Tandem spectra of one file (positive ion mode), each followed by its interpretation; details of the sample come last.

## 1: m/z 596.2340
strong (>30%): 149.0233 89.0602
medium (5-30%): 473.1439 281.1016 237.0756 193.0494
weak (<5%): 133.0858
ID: Fragments: 193.0494 C10H9O4+, 149.0233 C8H5O3+, 89.0602 C4H9O2+. C28H38NO13+; most likely C28H34O13 as [M+NH4]+. No structure assigned. Confidence 0.99. Elutes at 3.2 min.
Chance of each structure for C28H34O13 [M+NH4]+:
  16% O=C(OCCOCCO)c1ccccc1C(=O)OCCOCCOC(=O)c1ccccc1C(=O)OCCOCCO
  84% not listed

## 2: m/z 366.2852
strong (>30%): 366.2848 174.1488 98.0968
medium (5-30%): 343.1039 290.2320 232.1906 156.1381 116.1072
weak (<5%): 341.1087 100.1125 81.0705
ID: Main product ions: 232.1906 C12H26NO3+, 174.1488 C9H20NO2+, 116.1072 C6H14NO+, 98.0968 C6H12N+. The ion is C18H40NO6+. Confidence 0.95. Elutes at 3.3 min.

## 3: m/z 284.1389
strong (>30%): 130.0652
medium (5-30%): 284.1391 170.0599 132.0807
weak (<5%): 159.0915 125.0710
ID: Fragments: 170.0599 C11H8NO+, 132.0807 C9H10N+, 130.0652 C9H8N+. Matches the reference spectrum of cyclo(L-Trp-L-Pro). Formula C16H17N3O2, ion [M+H]+, structure c1(CC2NC(=O)C3CCCN3C2=O)c[nH]c2ccccc12. Isomers are not excluded. Elutes at 4.0 min.

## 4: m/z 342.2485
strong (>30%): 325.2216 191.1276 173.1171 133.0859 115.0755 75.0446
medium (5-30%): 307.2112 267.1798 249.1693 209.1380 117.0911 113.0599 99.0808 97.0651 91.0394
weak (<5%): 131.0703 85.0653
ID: Fragment formulas: 325.2216 C15H33O7+, 133.0859 C6H13O3+. C15H36NO7+; most likely C15H32O7 as [M+NH4]+. No structure assigned. Confidence 0.99. Elutes at 3.5 min.
Chance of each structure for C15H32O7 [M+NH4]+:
  12% CC(O)COCC(COCC(C)OCC(C)O)OCC(C)O
  88% not listed

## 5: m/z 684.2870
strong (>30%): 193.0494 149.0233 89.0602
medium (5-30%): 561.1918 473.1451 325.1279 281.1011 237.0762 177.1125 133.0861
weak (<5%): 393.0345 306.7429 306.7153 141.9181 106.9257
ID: Assigned ions: 149.0233 C8H5O3+, 89.0602 C4H9O2+. C32H46NO15+; most likely C32H42O15 as [M+NH4]+. No structure assigned. Confidence 0.95. Elutes at 3.2 min.
Chance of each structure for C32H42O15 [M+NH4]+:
  16% O=C(OCCOCCO)c1ccccc1C(=O)OCCOCCOC(=O)c1ccccc1C(=O)OCCOCCOCCOCCO (in silico)
  84% not listed

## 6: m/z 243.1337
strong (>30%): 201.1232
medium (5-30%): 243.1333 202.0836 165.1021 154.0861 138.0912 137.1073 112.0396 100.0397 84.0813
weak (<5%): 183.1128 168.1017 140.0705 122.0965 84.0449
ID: Neutral losses: C2H2O (ketene) to 201.1232. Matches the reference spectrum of UNII-73HDP58ZFK. Formula C11H18N2O4, ion [M+H]+, structure CC(=O)N(O)CCCCCN1C(=O)CCC1=O. The isomer CC(=O)N(O)CCCCCn1c(O)ccc1O fits about as well. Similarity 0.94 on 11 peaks. Elutes at 3.1 min.

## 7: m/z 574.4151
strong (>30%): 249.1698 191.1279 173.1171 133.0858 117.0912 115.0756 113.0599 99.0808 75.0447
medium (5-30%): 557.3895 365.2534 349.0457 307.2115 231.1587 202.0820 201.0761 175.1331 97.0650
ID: Assigned ions: 133.0858 C6H13O3+, 115.0756 C6H11O2+. C27H60NO11+; most likely C27H56O11 as [M+NH4]+. No structure assigned. Confidence 0.93. Elutes at 3.0 min.

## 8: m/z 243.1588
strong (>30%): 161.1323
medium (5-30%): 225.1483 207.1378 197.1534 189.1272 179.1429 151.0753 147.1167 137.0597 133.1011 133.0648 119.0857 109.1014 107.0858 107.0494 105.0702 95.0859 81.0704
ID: Peaks explained: 161.1323 C12H17+, 133.0648 C9H9O+, 119.0857 C9H11+. The ion is C13H23O4+. Confidence 1.00. Elutes at 4.0 min.

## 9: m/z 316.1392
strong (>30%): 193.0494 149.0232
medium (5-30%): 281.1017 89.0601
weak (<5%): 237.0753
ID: Fragment formulas: 281.1017 C14H17O6+, 149.0232 C8H5O3+, 89.0601 C4H9O2+. C14H22NO7+; most likely C14H18O7 as [M+NH4]+. No structure assigned. Confidence 1.00. Elutes at 3.7 min.
Chance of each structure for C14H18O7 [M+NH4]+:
  8% 4-[2-[2-(2-hydroxyethoxy)ethoxy]ethoxycarbonyl]benzoic acid, O=C(O)c1ccc(C(=O)OCCOCCOCCO)cc1
  7% 2-[2-[2-(2-hydroxyethoxy)ethoxy]ethoxycarbonyl]benzoic acid, O=C(O)c1ccccc1C(=O)OCCOCCOCCO
  4% O=C(OCCO)c1ccccc1C(=O)OCCOCCO (in silico)
  81% not listed

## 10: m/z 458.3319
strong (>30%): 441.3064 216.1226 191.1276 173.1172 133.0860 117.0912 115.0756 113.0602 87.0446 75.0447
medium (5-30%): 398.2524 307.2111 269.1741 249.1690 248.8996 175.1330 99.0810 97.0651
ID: Main product ions: 133.0860 C6H13O3+, 115.0756 C6H11O2+, 87.0446 C4H7O2+. The ion is C21H48NO9+. Confidence 0.99. Elutes at 2.6 min.

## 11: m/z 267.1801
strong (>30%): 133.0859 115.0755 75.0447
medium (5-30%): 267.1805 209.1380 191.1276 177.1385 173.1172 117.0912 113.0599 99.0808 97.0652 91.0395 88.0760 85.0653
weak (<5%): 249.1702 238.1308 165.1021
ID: Fragments: 191.1276 C9H19O4+, 133.0859 C6H13O3+, 115.0755 C6H11O2+, 75.0447 C3H7O2+. C12H27O6+; most likely C12H26O6 as [M+H]+. No structure assigned. Confidence 0.99. Elutes at 3.1 min.
Chance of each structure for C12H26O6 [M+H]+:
  17% 1-[2,3-bis(2-hydroxypropoxy)propoxy]propan-2-ol, CC(O)COCC(COCC(C)O)OCC(C)O
  7% CC(O)COCC(O)COCC(C)OCC(C)O (in silico)
  4% 3-[2,3-bis(3-hydroxypropoxy)propoxy]propan-1-ol, OCCCOCC(COCCCO)OCCCO
  4% 2-[2,3-bis(2-hydroxypropoxy)propoxy]propan-1-ol, CC(O)COCC(COC(C)CO)OCC(C)O
  68% not listed

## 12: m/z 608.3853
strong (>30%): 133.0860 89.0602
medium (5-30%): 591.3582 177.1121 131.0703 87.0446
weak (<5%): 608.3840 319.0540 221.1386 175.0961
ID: Main product ions: 221.1386 C10H21O5+, 177.1121 C8H17O4+, 133.0860 C6H13O3+, 89.0602 C4H9O2+, 87.0446 C4H7O2+. Tentative: HO-PEG13-OH (C26H54O14, [M+NH4]+), OCCOCCOCCOCCOCCOCCOCCOCCOCCOCCOCCOCCOCCO, or a close isomer. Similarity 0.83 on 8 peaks. Elutes at 3.7 min.

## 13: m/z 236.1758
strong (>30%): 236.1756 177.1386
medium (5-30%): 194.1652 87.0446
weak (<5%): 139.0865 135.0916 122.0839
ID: Assigned ions: 194.1652 C11H20N3+, 177.1386 C11H17N2+. The ion is C13H22N3O+. Confidence 0.99. Elutes at 3.7 min.

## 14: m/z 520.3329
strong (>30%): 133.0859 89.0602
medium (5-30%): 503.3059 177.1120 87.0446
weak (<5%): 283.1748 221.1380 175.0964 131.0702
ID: Peaks explained: 503.3059 C22H47O12+, 177.1120 C8H17O4+, 133.0859 C6H13O3+, 131.0702 C6H11O3+, 89.0602 C4H9O2+, 87.0446 C4H7O2+. [M+NH4]+, C22H46O12, OCCOCCOCCOCCOCCOCCOCCOCCOCCOCCOCCO, undecaethylene glycol [level 2] Isomers are not excluded. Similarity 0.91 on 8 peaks. Elutes at 3.5 min.

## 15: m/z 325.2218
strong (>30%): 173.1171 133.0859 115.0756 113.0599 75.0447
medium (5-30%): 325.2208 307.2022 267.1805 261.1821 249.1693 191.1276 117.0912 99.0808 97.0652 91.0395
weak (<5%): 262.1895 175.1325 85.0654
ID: Peaks explained: 133.0859 C6H13O3+, 115.0756 C6H11O2+, 75.0447 C3H7O2+. C15H33O7+; most likely C15H32O7 as [M+H]+. No structure assigned. Confidence 0.97. Elutes at 3.7 min.
Chance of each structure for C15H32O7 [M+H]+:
  12% CC(O)COCC(COCC(C)OCC(C)O)OCC(C)O
  5% CC(O)COC(C)COCC(O)COC(C)COC(C)CO
  83% not listed

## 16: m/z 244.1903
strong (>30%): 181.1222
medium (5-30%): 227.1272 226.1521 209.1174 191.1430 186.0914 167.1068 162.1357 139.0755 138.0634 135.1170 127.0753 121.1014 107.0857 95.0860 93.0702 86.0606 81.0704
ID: Peaks explained: 181.1222 C11H17O2+, 167.1068 C10H15O2+, 135.1170 C10H15+, 127.0753 C7H11O2+. The ion is C13H26NO3+. Confidence 0.95. Elutes at 4.2 min.

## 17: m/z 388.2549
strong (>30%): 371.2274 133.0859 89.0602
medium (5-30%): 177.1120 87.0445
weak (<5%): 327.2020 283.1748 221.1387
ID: Main product ions: 371.2274 C16H35O9+, 133.0859 C6H13O3+, 89.0602 C4H9O2+. Octaethylene glycol, OCCOCCOCCOCCOCCOCCOCCOCCO; C16H34O9, [M+NH4]+. No standard was run. Confidence 0.91. Elutes at 3.1 min.
Chance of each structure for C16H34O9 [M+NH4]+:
  91% Octaethylene glycol, OCCOCCOCCOCCOCCOCCOCCOCCO
  9% not listed

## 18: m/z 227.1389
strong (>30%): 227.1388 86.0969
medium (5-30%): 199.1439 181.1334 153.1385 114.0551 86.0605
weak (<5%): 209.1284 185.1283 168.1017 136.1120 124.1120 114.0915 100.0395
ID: Assigned ions: 181.1334 C10H17N2O+, 153.1385 C9H17N2+, 86.0969 C5H12N+, 86.0605 C4H8NO+. The ion is C11H19N2O3+. Confidence 1.00. Elutes at 3.0 min.

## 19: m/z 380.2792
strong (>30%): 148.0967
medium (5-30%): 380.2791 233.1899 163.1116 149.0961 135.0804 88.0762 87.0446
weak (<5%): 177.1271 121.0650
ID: Fragments: 233.1899 C16H25O+, 148.0967 C6H14NO3+, 88.0762 C4H10NO+, 87.0446 C4H7O2+. The ion is C22H38NO4+. Confidence 0.99. Elutes at 3.3 min.

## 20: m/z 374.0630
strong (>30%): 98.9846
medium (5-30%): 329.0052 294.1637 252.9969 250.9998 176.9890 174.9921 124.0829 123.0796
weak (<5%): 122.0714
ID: Unknown. Elutes at 3.1 min.

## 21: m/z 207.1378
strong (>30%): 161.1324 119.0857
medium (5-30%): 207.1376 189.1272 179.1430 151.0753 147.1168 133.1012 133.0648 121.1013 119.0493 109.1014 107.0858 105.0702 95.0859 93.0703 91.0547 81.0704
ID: The ion is C13H19O2+. Confidence 1.00. Elutes at 4.1 min.

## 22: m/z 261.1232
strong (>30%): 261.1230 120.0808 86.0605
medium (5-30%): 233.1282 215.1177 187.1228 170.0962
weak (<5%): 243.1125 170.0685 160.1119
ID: Peaks explained: 120.0808 C8H10N+, 86.0605 C4H8NO+. Level 3: C14H16N2O3 | [M+H]+ | cyclo(-L-Phe-D-6-Hyp) or isomer | O=C1C(Cc2ccccc2)NC(=O)C2(O)CCCN12. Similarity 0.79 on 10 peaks. Elutes at 3.2 min.

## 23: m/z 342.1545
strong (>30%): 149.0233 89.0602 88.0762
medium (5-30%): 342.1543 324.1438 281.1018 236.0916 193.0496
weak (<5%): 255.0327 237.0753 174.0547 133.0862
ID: Fragments: 149.0233 C8H5O3+, 88.0762 C4H10NO+. The ion is C16H24NO7+. Confidence 1.00. Elutes at 2.9 min.

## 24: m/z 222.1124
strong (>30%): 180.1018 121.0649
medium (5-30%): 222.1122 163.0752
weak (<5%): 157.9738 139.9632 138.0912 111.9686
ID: Assigned ions: 180.1018 C10H14NO2+, 163.0752 C10H11O2+, 121.0649 C8H9O+. C12H16NO3+; most likely C12H15NO3 as [M+H]+. No structure assigned. Confidence 0.96. Elutes at 4.1 min.
Chance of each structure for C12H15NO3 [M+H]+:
  43% N,O-Diacetyltyramine, CC(=O)NCCc1ccc(OC(C)=O)cc1
  57% not listed

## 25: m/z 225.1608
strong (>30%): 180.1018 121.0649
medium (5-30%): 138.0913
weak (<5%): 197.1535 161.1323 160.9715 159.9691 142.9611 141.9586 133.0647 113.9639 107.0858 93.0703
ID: Peaks explained: 180.1018 C10H14NO2+, 138.0913 C8H12NO+, 121.0649 C8H9O+. The ion is C12H21N2O2+. Confidence 1.00. Elutes at 3.1 min.
Chance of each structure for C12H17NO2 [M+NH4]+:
  20% C4 0 N-Acyl Tyramine, CCCC(=O)NCCc1ccc(O)cc1
  80% not listed

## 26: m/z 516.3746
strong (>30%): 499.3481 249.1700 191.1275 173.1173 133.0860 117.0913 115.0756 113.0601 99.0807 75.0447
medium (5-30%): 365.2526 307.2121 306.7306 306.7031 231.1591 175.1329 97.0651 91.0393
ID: Assigned ions: 173.1173 C9H17O3+, 133.0860 C6H13O3+, 115.0756 C6H11O2+. C24H54NO10+; most likely C24H50O10 as [M+NH4]+. No structure assigned. Confidence 0.96. Elutes at 2.9 min.

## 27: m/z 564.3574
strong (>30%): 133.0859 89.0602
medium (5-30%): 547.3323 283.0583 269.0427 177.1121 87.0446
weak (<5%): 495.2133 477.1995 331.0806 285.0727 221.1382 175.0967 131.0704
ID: Assigned ions: 177.1121 C8H17O4+, 133.0859 C6H13O3+, 89.0602 C4H9O2+. Level 3: C24H50O13 | [M+NH4]+ | dodecaethylene glycol or isomer | OCCOCCOCCOCCOCCOCCOCCOCCOCCOCCOCCOCCO. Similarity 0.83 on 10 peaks. Elutes at 3.6 min.

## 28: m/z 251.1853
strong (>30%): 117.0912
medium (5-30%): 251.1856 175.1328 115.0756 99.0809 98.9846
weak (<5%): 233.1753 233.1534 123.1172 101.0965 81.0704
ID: Fragment formulas: 175.1328 C9H19O3+, 117.0912 C6H13O2+, 115.0756 C6H11O2+, 99.0809 C6H11O+. The ion is C12H27O5+. Confidence 1.00. Elutes at 3.8 min.

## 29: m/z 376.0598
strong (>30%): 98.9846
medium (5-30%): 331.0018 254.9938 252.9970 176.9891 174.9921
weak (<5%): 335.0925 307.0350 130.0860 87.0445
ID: No confident match or formula. Elutes at 2.8 min.

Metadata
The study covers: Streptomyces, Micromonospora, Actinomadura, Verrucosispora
Acquired on: Q Exactive
Preparation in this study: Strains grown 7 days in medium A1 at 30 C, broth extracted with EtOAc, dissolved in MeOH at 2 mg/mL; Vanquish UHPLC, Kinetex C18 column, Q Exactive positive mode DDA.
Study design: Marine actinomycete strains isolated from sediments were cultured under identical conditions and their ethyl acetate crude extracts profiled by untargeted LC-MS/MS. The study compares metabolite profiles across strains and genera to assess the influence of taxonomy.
Medium: medium A1
Strain: PTE-001
Extract: ethyl acetate
Time: 7 days
Material: bacterial culture crude extract
Method: Q Exactive, C18, positive mode
Project: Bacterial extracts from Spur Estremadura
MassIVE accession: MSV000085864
